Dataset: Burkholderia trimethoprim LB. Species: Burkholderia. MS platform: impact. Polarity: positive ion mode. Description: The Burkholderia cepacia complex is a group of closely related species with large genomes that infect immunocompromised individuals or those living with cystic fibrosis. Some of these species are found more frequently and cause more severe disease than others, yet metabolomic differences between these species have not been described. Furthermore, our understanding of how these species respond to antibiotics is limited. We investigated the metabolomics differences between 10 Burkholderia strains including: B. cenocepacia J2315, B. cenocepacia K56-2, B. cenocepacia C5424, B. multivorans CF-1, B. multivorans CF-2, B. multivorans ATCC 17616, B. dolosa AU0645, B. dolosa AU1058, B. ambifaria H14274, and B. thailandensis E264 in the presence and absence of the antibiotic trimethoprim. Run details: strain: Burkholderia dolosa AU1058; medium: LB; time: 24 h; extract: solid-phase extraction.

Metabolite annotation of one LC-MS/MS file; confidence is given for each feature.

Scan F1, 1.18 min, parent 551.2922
70.0647:20[C4H8N+] 110.0712:100[C5H8N3+] 136.0763:36[C8H10NO+] 155.0934:45[C6H11N4O+] 186.0877:16[C7H12N3O3+] 203.1030:43[C8H15N2O4+] 249.0981:15 266.1249:26 291.1452:47 551.2937:96[C24H39N8O7+ precursor]
What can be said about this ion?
Ion C24H39N8O7+, likely [M+H]+ of C24H38N8O7; structure open. (p = 0.98).
Structure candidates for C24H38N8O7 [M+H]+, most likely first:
CC(C)CC(NC(=O)CNC(=O)C(CCC(N)=O)NC(=O)C(N)Cc1cnc[nH]1)C(=O)N1CCCC1C(=O)O (in silico), p=0.08
CCC(C)C(NC(=O)CNC(=O)C(CCC(N)=O)NC(=O)C(N)Cc1cnc[nH]1)C(=O)N1CCCC1C(=O)O (in silico), p=0.07
other, p=0.85

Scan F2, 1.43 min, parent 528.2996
70.0643:47 86.0961:15[C5H12N+] 110.0716:24[C5H8N3+] 183.1501:76 211.1450:24[C11H19N2O2+] 217.1197:54[C9H17N2O4+] 312.1931:26[C15H26N3O4+] 318.1661:17[C13H24N3O6+] 526.3414:13 528.3015:100[C24H42N5O8+ precursor]
What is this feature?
Ion C24H42N5O8+, likely [M+H]+ of C24H41N5O8; structure open. (p = 0.96).
Structure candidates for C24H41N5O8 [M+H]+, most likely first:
CCC(C)C(NC(=O)C1CCCN1)C(=O)NC(C(=O)N1CCCC1C(=O)NC(C(=O)O)C(C)O)C(C)O (in silico), p=0.07
CC(C)CC(NC(=O)C1CCCN1)C(=O)NC(C(=O)N1CCCC1C(=O)NC(C(=O)O)C(C)O)C(C)O (in silico), p=0.03
other, p=0.90

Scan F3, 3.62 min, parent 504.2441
70.0642:39 86.0961:8[C5H12N+] 130.0503:6[C5H8NO3+] 136.0761:26[C8H10NO+] 147.0768:18[C5H11N2O3+] 229.1556:100 230.1582:8 244.1301:54[C10H18N3O4+] 245.1324:6 504.2455:20[C24H34N5O7+ precursor]
What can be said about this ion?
Ion formula C24H34N5O7+; adduct and structure open. Likely class: Polypeptides. (p = 0.93)

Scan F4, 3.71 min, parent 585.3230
70.0644:22[C4H8N+] 86.0963:21[C5H12N+] 131.1183:18[C6H15N2O+] 199.1087:27[C9H15N2O3+] 226.1198:10[C10H16N3O3+] 227.1037:23 229.1191:18 344.1822:100[C15H26N3O6+] 345.1855:17 585.3231:46[C26H45N6O9+ precursor]
What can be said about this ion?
Ion C26H45N6O9+, likely [M+H]+ of C26H44N6O9; structure open. (p = 0.95).
Structure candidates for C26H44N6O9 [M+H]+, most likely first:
CC(C)CC(N)C(=O)NC(CCC(N)=O)C(=O)N1CCCC1C(=O)NC(CCC(=O)O)C(=O)NC(C(=O)O)C(C)C (in silico), p=0.10
other, p=0.90

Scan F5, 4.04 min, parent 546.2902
70.0642:48 116.0710:11[C5H10NO2+] 136.0763:34[C8H10NO+] 183.1504:35 211.1455:14[C11H19N2O2+] 233.1298:42[C13H17N2O2+] 261.1245:18[C14H17N2O3+] 286.1770:100[C13H24N3O4+] 376.1876:50[C19H26N3O5+] 546.2910:14[C27H40N5O7+ precursor]
What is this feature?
Ion C27H40N5O7+, likely [M+H]+ of C27H39N5O7; structure open. (p = 1.00)

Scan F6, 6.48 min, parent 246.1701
74.0592:23 102.0546:28[C4H8NO2+] 120.0658:100 127.1117:21[C8H15O+] 228.1601:13[C12H22NO3+ (loss of H2O)] 246.1699:5[C12H24NO4+ precursor]
What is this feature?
Ion formula C12H24NO4+; adduct and structure open. (p = 1.00)

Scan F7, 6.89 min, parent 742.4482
70.0643:21 127.0871:22[C6H11N2O+] 155.0825:41[C7H11N2O2+] 183.1502:67 211.1451:61[C11H19N2O2+] 231.1718:19[C11H23N2O3+] 245.1284:13[C14H17N2O2+] 284.1407:18[C16H18N3O2+] 324.2284:14[C17H30N3O3+] 742.4495:100[C38H60N7O8+ precursor]
Which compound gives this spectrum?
Ion C38H60N7O8+, likely [M+H]+ of C38H59N7O8; structure open. (p = 0.97).
Structure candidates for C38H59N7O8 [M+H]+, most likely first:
CCC(C)C(NC(=O)C(NC(=O)C1CCCN1C(=O)C(Cc1ccccc1)NC(=O)C1CCCN1C(=O)CN)C(C)CC)C(=O)NC(C(=O)O)C(C)C, p=0.48
CCC(C)C(NC(=O)C1CCCN1C(=O)C(Cc1ccccc1)NC(=O)C1CCCN1C(=O)CN)C(=O)NC(CC(C)C)C(=O)NC(C(=O)O)C(C)C, p=0.12
other, p=0.40

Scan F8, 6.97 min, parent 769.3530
70.0644:7[C4H8N+] 211.1449:3[C11H19N2O2+] 230.1132:4 398.1693:4 473.2771:4 509.2396:4 626.2953:4[C33H41N5NaO6+] 672.3013:9 673.3050:4 769.3514:100[C39H50N6NaO9+ precursor]
Identity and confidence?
Ion C39H50N6NaO9+, likely [M+Na]+ of C39H50N6O9; structure open. This ion alone may not settle the call. (p = 0.92)

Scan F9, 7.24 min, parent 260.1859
74.0589:29 88.0389:13[C3H6NO2+] 102.0548:16[C4H8NO2+] 116.0706:25[C5H10NO2+] 127.1120:20[C8H15O+] 134.0816:100[C5H12NO3+] 135.0853:9 228.1608:13[C12H22NO3+ (loss of CH4O)] 242.1748:50[C13H24NO3+ (loss of H2O)] 243.1801:8
Best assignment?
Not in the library, but it fragments like Thr-C8:0 (CCCCCCCC(=O)NC(C(=O)O)C(C)O) offset by +14.0157 = +CH2. So [M+H]+ of C13H25NO4. The scaffold is a hypothesis.

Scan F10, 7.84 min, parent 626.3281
70.0646:24[C4H8N+] 116.0714:16[C5H10NO2+] 183.1501:59 188.0463:17[C9H6N3O2+] 211.1461:28 273.1357:100[C14H17N4O2+] 301.1313:26 326.2083:50 511.2674:26[C26H35N6O5+] 626.3310:16[C31H44N7O7+ precursor]
Best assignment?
Ion C31H44N7O7+, likely [M+H]+ of C31H43N7O7; structure open. (p = 0.94)

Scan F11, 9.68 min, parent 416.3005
91.0549:3 96.0443:4[C5H6NO+] 107.0853:5[C8H11+] 119.0857:100[C9H11+] 120.0894:11 126.0552:5[C6H8NO2+] 135.0805:8[C9H11O+] 144.0656:12[C6H10NO3+] 398.2915:3 416.3003:4[C22H42NO6+ precursor]
Best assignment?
Best formula C22H41NO6 as [M+H]+; not identified further.

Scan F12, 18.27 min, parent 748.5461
83.0847:16[C6H11+] 95.0858:27[C7H11+] 97.1013:18[C7H13+] 109.1016:16[C8H13+] 121.1014:12[C9H13+] 279.2686:12[C19H35O+] 353.3057:19[C22H41O3+] 607.5295:49[C38H71O5+] 608.5328:21 748.5479:100[C40H79NO9P+ precursor]
Best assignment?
Ion formula C40H79NO9P+; adduct and structure open. (p = 0.93)
